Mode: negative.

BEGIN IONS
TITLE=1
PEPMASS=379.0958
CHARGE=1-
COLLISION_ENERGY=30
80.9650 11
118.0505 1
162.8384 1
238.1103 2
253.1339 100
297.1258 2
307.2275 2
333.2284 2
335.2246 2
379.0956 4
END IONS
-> Best ion formula, uncertain: C17H19N2O6S-. This ion alone may not settle the call. Eluted at 3.6 min.

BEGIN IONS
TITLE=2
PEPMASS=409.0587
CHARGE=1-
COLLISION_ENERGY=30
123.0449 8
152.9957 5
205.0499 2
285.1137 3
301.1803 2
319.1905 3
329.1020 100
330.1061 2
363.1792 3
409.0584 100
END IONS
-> Peaks explained: 329.1020 C18H17O6-, 123.0449 C7H7O2-. Ion C18H17O9S-, likely [M-H]- of C18H18O9S; structure open. Eluted at 3.6 min.

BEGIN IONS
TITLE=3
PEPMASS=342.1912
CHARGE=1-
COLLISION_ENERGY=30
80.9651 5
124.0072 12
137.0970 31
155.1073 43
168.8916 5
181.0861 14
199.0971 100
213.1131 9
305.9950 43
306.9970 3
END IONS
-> Assigned ions: 213.1131 C11H17O4-, 199.0971 C10H15O4-, 181.0861 C10H13O3-, 155.1073 C9H15O2-, 137.0970 C9H13O-. Lipid CAR 10:2;O2 (C17H29NO6, [M-H]-); chains and positions are not fixed. Eluted at 3.6 min.

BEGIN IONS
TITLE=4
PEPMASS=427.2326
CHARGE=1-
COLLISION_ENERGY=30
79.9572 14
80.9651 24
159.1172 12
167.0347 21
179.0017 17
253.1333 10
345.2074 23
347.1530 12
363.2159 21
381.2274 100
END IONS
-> Assigned ions: 381.2274 C21H33O6-, 363.2159 C21H31O5-, 167.0347 C8H7O4-, 159.1172 C12H15-. Ion formula C22H35O8-; adduct and structure open. Eluted at 3.7 min.

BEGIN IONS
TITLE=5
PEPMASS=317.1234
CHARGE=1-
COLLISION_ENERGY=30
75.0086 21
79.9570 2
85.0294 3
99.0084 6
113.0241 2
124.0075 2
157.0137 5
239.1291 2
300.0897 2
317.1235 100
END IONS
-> Main product ions: 157.0137 C6H5O5-, 99.0084 C4H3O3-, 85.0294 C4H5O2-, 75.0086 C2H3O3-. Ion C14H21O8-, likely [M-H]- of C14H22O8; structure open. Eluted at 3.7 min.

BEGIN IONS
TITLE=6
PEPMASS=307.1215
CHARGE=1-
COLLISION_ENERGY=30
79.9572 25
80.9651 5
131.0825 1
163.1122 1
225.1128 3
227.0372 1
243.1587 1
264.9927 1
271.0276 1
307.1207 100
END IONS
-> Fragments: 243.1587 C13H23O4-, 227.0372 C10H11O4S-, 225.1128 C12H17O4-, 80.9651 HO3S-. Ion C13H23O6S-, likely [M-H]- of C13H24O6S; structure open. Eluted at 3.7 min.

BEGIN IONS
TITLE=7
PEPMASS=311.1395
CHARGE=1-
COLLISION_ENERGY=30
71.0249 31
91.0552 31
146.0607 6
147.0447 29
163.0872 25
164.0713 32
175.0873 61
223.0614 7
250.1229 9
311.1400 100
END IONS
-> Peaks explained: 175.0873 C10H11N2O-, 164.0713 C9H10NO2-, 91.0552 C7H7-, 71.0249 C2H3N2O-. Ion formula C18H19N2O3-; adduct and structure open. Class: Carboxylic acids and derivatives. Eluted at 3.7 min.

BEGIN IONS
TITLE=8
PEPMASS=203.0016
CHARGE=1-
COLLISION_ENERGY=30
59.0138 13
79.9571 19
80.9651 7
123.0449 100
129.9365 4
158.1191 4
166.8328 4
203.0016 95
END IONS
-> Fragment formulas: 123.0449 C7H7O2-, 80.9651 HO3S-, 59.0138 C2H3O2-. Ion C7H7O5S-, likely [M-H]- of C7H8O5S; structure open. Class: Organic sulfuric acids and derivatives. Eluted at 3.7 min.

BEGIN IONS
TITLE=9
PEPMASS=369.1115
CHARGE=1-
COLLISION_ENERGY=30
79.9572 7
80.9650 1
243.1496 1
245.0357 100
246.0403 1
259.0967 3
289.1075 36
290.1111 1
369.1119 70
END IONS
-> C16H21N2O6S- fits the precursor and fragments; [M-H]- of C16H22N2O6S. Structure not assigned. Eluted at 3.7 min.

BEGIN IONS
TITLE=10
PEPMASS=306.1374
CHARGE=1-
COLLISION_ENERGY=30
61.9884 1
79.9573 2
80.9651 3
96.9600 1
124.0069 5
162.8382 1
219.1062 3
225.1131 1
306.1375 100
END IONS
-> Main product ions: 225.1131 C12H17O4-, 219.1062 C10H19O3S-, 124.0069 C2H6NO3S-, 80.9651 HO3S-. Ion formula C13H24NO5S-; adduct and structure open. Class: Fatty Acyls. Eluted at 3.7 min.

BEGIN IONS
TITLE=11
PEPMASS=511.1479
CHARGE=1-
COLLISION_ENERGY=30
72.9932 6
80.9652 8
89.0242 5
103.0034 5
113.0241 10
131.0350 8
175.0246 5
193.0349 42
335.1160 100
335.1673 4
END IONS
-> Assigned ions: 335.1160 C14H23O7S-, 193.0349 C6H9O7-, 131.0350 C5H7O4-, 113.0241 C5H5O3-, 80.9652 HO3S-, 72.9932 C2HO3-. The ion is best explained as C20H31O13S-. Eluted at 3.7 min.

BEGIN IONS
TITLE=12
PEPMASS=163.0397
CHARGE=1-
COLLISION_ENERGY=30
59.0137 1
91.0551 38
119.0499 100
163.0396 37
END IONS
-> Fragment formulas: 119.0499 C8H7O-, 91.0551 C7H7-. Ion C9H7O3-, likely [M-H]- of C9H8O3; structure open. Eluted at 3.7 min.
Candidates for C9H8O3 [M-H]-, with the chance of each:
- 0.12 Phenylpyruvic acid, O=C(O)C(=O)Cc1ccccc1
- 0.04 2-Acetylbenzoic acid, CC(=O)c1ccccc1C(=O)O
- 0.04 3-hydroxycinnamic acid, O=C(O)C=Cc1cccc(O)c1
- 0.80 none of these

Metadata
Organism or sample type: Mus musculus
MS platform: Thermo Orbitrap Exploris 120
Run details: treatment: sodium fluoride (gavage); extract: 80% methanol-water; time: 8 weeks; strain: C57BL/6J; dose: 12 mg/kg; material: ileal contents
Project: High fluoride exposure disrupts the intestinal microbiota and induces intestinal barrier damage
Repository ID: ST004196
